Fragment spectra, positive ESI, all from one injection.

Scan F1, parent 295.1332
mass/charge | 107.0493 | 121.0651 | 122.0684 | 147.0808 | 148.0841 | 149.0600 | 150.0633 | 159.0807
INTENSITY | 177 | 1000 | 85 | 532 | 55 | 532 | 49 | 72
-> The ion is C19H19O3+. Elutes at 4.0 min.
Peak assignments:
107.0493: C7H7O+
121.0651: C8H9O+
147.0808: C10H11O+
149.0600: C9H9O2+
159.0807: C11H11O+

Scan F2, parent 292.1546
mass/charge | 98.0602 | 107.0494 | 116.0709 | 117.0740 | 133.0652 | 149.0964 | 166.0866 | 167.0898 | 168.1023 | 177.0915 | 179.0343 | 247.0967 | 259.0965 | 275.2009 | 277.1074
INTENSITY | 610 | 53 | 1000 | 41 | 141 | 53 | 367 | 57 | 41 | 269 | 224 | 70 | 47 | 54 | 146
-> The ion is C16H22NO4+. Elutes at 3.5 min.
Peak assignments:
98.0602: C5H8NO+
107.0494: C7H7O+
116.0709: C5H10NO2+
133.0652: C9H9O+
149.0964: C10H13O+
166.0866: C9H12NO2+
168.1023: C9H14NO2+
177.0915: C11H13O2+
179.0343: C9H7O4+
247.0967: C14H15O4+

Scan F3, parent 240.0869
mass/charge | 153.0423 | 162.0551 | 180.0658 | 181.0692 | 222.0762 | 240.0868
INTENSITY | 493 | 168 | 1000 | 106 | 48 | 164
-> C11H14NO5+; most likely C11H13NO5 as [M+H]+. No structure assigned. Elutes at 2.6 min.
Candidates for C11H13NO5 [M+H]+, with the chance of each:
0.20 COC(=O)C(C)Nc1cc(C(=O)O)ccc1O (in silico)
0.80 something else
Peak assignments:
153.0423: C7H7NO3+•
162.0551: C9H8NO2+
180.0658: C9H10NO3+
222.0762: C11H12NO4+
240.0868: precursor

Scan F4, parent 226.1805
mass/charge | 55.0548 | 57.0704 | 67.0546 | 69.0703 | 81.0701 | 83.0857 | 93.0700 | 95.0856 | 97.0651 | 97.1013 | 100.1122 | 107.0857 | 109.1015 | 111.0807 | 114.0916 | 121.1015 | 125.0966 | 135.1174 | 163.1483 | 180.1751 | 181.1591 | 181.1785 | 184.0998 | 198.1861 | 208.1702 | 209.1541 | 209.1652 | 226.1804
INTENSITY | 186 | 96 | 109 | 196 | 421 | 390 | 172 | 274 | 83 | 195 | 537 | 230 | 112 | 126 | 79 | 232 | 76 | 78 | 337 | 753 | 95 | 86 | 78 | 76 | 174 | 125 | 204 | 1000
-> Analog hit: FA 13:1;O2 | [M+H-H2O]+ | delta -0.9840 | +HN -O. That gives C13H24NO2+. The link is tentative. Elutes at 3.8 min.
Peak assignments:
55.0548: C4H7+
57.0704: C4H9+
67.0546: C5H7+
69.0703: C5H9+
81.0701: C6H9+
83.0857: C6H11+
93.0700: C7H9+
95.0856: C7H11+
97.0651: C6H9O+
97.1013: C7H13+
107.0857: C8H11+
109.1015: C8H13+
111.0807: C7H11O+
114.0916: C6H12NO+
121.1015: C9H13+
125.0966: C8H13O+
135.1174: C10H15+
163.1483: C12H19+
180.1751: C12H22N+
181.1591: C12H21O+
226.1804: precursor

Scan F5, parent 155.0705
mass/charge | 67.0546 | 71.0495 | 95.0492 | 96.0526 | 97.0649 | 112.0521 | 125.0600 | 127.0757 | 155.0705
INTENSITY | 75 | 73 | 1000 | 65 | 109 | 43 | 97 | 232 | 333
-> The ion is C8H11O3+. Elutes at 4.2 min.
Peak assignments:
67.0546: C5H7+
71.0495: C4H7O+
95.0492: C6H7O+
97.0649: C6H9O+
125.0600: C7H9O2+
127.0757: C7H11O2+
155.0705: precursor

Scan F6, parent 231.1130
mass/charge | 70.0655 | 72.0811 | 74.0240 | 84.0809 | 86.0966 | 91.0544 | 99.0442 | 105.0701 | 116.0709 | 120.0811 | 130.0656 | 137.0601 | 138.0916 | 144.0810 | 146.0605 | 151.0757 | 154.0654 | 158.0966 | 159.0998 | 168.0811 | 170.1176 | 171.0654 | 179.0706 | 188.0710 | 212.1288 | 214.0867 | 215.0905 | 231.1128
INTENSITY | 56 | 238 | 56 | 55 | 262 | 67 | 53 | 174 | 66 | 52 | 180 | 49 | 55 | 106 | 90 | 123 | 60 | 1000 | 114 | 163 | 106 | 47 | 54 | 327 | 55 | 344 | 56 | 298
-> [M+H]+ of C13H14N2O2. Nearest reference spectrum Tetrahydroharman-3-carboxylic acid, CC1NC(C(=O)O)Cc2c1[nH]c1ccccc21; the fit is partial, so an isomer is as likely. Elutes at 2.2 min.
Peak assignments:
74.0240: C2H4NO2+
130.0656: C9H8N+
144.0810: C10H10N+
146.0605: C9H8NO+
154.0654: C11H8N+
158.0966: C11H12N+
168.0811: C12H10N+
188.0710: C11H10NO2+
214.0867: C13H12NO2+
231.1128: precursor

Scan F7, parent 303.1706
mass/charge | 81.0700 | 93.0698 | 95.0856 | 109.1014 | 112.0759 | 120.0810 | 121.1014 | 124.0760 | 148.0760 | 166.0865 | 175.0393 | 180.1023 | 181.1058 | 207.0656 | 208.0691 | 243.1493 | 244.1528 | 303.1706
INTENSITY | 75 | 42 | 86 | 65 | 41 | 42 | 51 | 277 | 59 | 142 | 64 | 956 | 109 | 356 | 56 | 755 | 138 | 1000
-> C17H23N2O3+; most likely C17H22N2O3 as [M+H]+. No structure assigned. Elutes at 4.1 min.
Candidates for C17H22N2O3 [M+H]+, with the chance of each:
0.15 CCC1=C(C)C(=O)NC1=Cc1[nH]c(C)c(CCC(=O)O)c1C
0.85 something else
Peak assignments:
81.0700: C6H9+
93.0698: C7H9+
95.0856: C7H11+
109.1014: C8H13+
112.0759: C6H10NO+
120.0810: C8H10N+
121.1014: C9H13+
124.0760: C7H10NO+
148.0760: C9H10NO+
166.0865: C9H12NO2+
175.0393: C10H7O3+
180.1023: C10H14NO2+
243.1493: C15H19N2O+
303.1706: precursor

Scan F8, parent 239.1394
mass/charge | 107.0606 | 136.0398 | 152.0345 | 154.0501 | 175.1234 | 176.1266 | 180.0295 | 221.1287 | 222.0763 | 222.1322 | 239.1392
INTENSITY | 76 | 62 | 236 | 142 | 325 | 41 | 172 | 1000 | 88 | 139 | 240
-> C12H19N2O3+; most likely C12H18N2O3 as [M+H]+. No structure assigned. Elutes at 2.2 min.
Peak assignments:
107.0606: C6H7N2+
136.0398: C7H6NO2+
152.0345: C7H6NO3+
154.0501: C7H8NO3+
175.1234: C11H15N2+
221.1287: C12H17N2O2+
239.1392: precursor

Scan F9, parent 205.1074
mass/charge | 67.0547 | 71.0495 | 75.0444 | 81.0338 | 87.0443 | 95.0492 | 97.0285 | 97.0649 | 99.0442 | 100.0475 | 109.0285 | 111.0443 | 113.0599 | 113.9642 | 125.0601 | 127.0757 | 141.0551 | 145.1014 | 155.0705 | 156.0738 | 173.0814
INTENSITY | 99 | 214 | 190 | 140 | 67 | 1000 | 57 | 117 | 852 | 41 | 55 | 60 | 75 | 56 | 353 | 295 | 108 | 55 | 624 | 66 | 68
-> The ion is C9H17O5+. Elutes at 4.1 min.
Peak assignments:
67.0547: C5H7+
71.0495: C4H7O+
75.0444: C3H7O2+
81.0338: C5H5O+
87.0443: C4H7O2+
95.0492: C6H7O+
97.0285: C5H5O2+
97.0649: C6H9O+
99.0442: C5H7O2+
109.0285: C6H5O2+
111.0443: C6H7O2+
113.0599: C6H9O2+
125.0601: C7H9O2+
127.0757: C7H11O2+
141.0551: C7H9O3+
155.0705: C8H11O3+
173.0814: C8H13O4+

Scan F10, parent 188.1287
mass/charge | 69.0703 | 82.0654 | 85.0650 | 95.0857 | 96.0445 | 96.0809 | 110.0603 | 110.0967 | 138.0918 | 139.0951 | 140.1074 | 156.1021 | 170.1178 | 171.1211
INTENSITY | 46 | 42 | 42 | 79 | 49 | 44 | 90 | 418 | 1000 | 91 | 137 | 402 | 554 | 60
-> C9H18NO3+; most likely C9H17NO3 as [M+H]+. No structure assigned. Elutes at 2.3 min.
Peak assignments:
69.0703: C5H9+
82.0654: C5H8N+
85.0650: C5H9O+
95.0857: C7H11+
96.0445: C5H6NO+
96.0809: C6H10N+
110.0603: C6H8NO+
110.0967: C7H12N+
138.0918: C8H12NO+
140.1074: C8H14NO+
156.1021: C8H14NO2+
170.1178: C9H16NO2+

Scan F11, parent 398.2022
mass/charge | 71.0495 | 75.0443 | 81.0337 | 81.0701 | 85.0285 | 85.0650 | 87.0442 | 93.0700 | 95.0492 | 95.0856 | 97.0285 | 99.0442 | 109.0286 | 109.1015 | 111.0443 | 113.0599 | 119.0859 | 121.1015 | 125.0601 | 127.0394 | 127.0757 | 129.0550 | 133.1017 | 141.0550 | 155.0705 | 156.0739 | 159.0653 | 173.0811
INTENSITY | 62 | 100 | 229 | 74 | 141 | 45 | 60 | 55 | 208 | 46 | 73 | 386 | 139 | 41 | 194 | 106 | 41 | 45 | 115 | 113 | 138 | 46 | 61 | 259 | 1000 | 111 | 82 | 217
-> The ion is C16H32NO10+. Another ion of the same compound would help confirm this. Elutes at 4.1 min.
Peak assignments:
71.0495: C4H7O+
75.0443: C3H7O2+
81.0337: C5H5O+
81.0701: C6H9+
85.0285: C4H5O2+
85.0650: C5H9O+
87.0442: C4H7O2+
93.0700: C7H9+
95.0492: C6H7O+
95.0856: C7H11+
97.0285: C5H5O2+
99.0442: C5H7O2+
109.0286: C6H5O2+
109.1015: C8H13+
111.0443: C6H7O2+
113.0599: C6H9O2+
119.0859: C9H11+
121.1015: C9H13+
125.0601: C7H9O2+
127.0394: C6H7O3+
127.0757: C7H11O2+
129.0550: C6H9O3+
133.1017: C10H13+
141.0550: C7H9O3+
155.0705: C8H11O3+
159.0653: C7H11O4+
173.0811: C8H13O4+

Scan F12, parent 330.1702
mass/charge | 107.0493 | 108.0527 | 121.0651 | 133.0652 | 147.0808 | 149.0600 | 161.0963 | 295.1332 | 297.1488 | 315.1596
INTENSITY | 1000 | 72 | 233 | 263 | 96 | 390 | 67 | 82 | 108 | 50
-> The ion is C19H24NO4+. Elutes at 3.9 min.
Peak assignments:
107.0493: C7H7O+
121.0651: C8H9O+
133.0652: C9H9O+
147.0808: C10H11O+
149.0600: C9H9O2+
161.0963: C11H13O+
295.1332: C19H19O3+

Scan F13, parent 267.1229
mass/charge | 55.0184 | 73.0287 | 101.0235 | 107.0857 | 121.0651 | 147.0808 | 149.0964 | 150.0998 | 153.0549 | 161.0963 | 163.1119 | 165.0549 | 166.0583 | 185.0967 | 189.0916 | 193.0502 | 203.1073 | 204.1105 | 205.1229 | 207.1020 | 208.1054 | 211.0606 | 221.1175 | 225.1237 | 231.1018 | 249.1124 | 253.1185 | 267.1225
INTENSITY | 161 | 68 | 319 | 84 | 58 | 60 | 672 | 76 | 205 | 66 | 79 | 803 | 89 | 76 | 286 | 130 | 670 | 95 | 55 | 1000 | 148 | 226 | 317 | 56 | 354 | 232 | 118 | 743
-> Tentative composition C14H19O5+. Elutes at 3.3 min.
Peak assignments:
55.0184: C3H3O+
73.0287: C3H5O2+
101.0235: C4H5O3+
107.0857: C8H11+
121.0651: C8H9O+
147.0808: C10H11O+
149.0964: C10H13O+
153.0549: C8H9O3+
161.0963: C11H13O+
163.1119: C11H15O+
165.0549: C9H9O3+
185.0967: C13H13O+
189.0916: C12H13O2+
193.0502: C10H9O4+
203.1073: C13H15O2+
205.1229: C13H17O2+
207.1020: C12H15O3+
211.0606: C10H11O5+
221.1175: C13H17O3+
231.1018: C14H15O3+
249.1124: C14H17O4+
267.1225: precursor

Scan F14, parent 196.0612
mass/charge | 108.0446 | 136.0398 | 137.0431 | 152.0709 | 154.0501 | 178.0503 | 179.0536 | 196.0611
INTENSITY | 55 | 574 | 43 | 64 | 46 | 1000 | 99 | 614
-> The ion is C9H10NO4+. Elutes at 2.1 min.
Peak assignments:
108.0446: C6H6NO+
136.0398: C7H6NO2+
152.0709: C8H10NO2+
154.0501: C7H8NO3+
178.0503: C9H8NO3+
196.0611: precursor

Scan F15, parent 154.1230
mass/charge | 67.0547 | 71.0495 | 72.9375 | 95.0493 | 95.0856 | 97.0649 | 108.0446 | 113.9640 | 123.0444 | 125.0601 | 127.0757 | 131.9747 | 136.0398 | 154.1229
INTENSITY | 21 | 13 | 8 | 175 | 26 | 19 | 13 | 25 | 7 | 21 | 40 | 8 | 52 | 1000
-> The ion is C9H16NO+. Elutes at 3.7 min.
Peak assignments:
67.0547: C5H7+
71.0495: C4H7O+
95.0493: C6H7O+
95.0856: C7H11+
97.0649: C6H9O+
154.1229: precursor

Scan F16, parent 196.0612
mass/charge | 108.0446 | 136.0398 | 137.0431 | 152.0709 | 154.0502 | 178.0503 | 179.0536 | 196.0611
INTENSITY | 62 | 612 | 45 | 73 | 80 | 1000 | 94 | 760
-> The ion is C9H10NO4+. Elutes at 2.3 min.
Peak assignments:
108.0446: C6H6NO+
136.0398: C7H6NO2+
152.0709: C8H10NO2+
154.0502: C7H8NO3+
178.0503: C9H8NO3+
196.0611: precursor

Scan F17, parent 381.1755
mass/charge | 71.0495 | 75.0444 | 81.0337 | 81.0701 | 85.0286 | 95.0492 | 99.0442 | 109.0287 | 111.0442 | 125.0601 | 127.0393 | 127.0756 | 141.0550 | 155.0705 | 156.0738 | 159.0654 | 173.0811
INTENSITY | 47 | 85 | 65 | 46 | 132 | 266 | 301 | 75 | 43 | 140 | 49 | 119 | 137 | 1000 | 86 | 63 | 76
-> The ion is C16H29O10+. Elutes at 4.1 min.
Candidates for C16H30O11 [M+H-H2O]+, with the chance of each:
0.30 COCC1OC(OC2C(COC)OC(O)C(OC)C2O)C(OC)C(O)C1O
0.12 COCC1OC(OC2C(COC)OC(O)C(O)C2OC)C(O)C(OC)C1O
0.58 something else
Peak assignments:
71.0495: C4H7O+
75.0444: C3H7O2+
81.0337: C5H5O+
81.0701: C6H9+
85.0286: C4H5O2+
95.0492: C6H7O+
99.0442: C5H7O2+
109.0287: C6H5O2+
111.0442: C6H7O2+
125.0601: C7H9O2+
127.0393: C6H7O3+
127.0756: C7H11O2+
141.0550: C7H9O3+
155.0705: C8H11O3+
159.0654: C7H11O4+
173.0811: C8H13O4+

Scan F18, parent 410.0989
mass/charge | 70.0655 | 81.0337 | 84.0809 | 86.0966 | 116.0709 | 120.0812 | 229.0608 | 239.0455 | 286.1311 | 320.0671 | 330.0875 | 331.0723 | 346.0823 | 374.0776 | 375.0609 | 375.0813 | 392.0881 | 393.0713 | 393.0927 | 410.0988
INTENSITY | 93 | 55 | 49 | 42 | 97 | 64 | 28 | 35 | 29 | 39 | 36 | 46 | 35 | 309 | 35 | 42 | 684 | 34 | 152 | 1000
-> C20H16N3O7+; most likely C20H15N3O7 as [M+H]+. No structure assigned. Elutes at 3.1 min.
Peak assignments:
70.0655: C4H8N+
81.0337: C5H5O+
120.0812: C8H10N+
229.0608: C12H9N2O3+
239.0455: C13H7N2O3+
320.0671: C17H10N3O4+
330.0875: C19H12N3O3+
331.0723: C19H11N2O4+
346.0823: C19H12N3O4+
374.0776: C20H12N3O5+
375.0609: C20H11N2O6+
392.0881: C20H14N3O6+
410.0988: precursor

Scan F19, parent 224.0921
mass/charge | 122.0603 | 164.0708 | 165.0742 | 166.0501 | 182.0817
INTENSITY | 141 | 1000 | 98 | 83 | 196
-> The ion is C11H14NO4+. Class: Phenylpropanoic acids. Elutes at 2.3 min.
Peak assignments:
122.0603: C7H8NO+
164.0708: C9H10NO2+
166.0501: C8H8NO3+
182.0817: C9H12NO3+

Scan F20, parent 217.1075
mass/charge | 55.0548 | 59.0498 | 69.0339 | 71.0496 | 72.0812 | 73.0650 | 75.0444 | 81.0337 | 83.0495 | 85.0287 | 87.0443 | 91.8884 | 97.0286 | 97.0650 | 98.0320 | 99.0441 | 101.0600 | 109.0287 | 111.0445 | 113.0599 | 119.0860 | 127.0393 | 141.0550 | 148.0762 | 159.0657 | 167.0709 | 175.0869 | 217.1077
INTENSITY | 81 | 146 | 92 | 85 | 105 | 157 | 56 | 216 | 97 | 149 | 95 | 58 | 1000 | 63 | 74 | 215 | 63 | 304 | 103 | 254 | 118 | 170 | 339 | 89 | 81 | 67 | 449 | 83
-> The ion is C10H17O5+. Elutes at 4.0 min.
Peak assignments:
55.0548: C4H7+
59.0498: C3H7O+
69.0339: C4H5O+
71.0496: C4H7O+
73.0650: C4H9O+
75.0444: C3H7O2+
81.0337: C5H5O+
83.0495: C5H7O+
85.0287: C4H5O2+
87.0443: C4H7O2+
97.0286: C5H5O2+
97.0650: C6H9O+
99.0441: C5H7O2+
101.0600: C5H9O2+
109.0287: C6H5O2+
111.0445: C6H7O2+
113.0599: C6H9O2+
119.0860: C9H11+
127.0393: C6H7O3+
141.0550: C7H9O3+
159.0657: C7H11O4+
167.0709: C9H11O3+
217.1077: precursor

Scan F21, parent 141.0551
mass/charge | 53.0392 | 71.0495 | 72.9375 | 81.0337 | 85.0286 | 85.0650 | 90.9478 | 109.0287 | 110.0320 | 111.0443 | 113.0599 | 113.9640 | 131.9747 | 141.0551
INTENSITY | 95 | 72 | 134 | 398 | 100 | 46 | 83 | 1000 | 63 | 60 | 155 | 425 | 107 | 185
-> The ion is C7H9O3+. May be an in-source fragment. Elutes at 4.2 min.
Peak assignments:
53.0392: C4H5+
71.0495: C4H7O+
81.0337: C5H5O+
85.0286: C4H5O2+
85.0650: C5H9O+
109.0287: C6H5O2+
111.0443: C6H7O2+
113.0599: C6H9O2+
141.0551: precursor

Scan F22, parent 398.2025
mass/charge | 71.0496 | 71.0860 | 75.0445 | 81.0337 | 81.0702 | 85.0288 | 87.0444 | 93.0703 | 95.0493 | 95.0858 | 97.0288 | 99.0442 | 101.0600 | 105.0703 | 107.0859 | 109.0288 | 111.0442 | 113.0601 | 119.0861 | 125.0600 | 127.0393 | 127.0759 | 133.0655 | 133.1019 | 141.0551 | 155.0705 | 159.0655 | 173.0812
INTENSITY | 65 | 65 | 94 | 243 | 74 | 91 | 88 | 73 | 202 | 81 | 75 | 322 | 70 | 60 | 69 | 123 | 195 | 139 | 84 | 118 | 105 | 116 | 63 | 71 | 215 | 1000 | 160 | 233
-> C16H32NO10+; most likely C16H28O10 as [M+NH4]+. No structure assigned. Elutes at 3.9 min.
Peak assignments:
71.0496: C4H7O+
71.0860: C5H11+
75.0445: C3H7O2+
81.0337: C5H5O+
81.0702: C6H9+
85.0288: C4H5O2+
87.0444: C4H7O2+
93.0703: C7H9+
95.0493: C6H7O+
95.0858: C7H11+
97.0288: C5H5O2+
99.0442: C5H7O2+
101.0600: C5H9O2+
105.0703: C8H9+
107.0859: C8H11+
109.0288: C6H5O2+
111.0442: C6H7O2+
113.0601: C6H9O2+
119.0861: C9H11+
125.0600: C7H9O2+
127.0393: C6H7O3+
127.0759: C7H11O2+
133.0655: C9H9O+
133.1019: C10H13+
141.0551: C7H9O3+
155.0705: C8H11O3+
159.0655: C7H11O4+
173.0812: C8H13O4+

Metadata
Species: Homo sapiens
Instrument: Q Exactive
Preparation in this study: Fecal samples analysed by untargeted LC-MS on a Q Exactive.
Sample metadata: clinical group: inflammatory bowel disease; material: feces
Project: IBD Stool Samples Metabolomics
MassIVE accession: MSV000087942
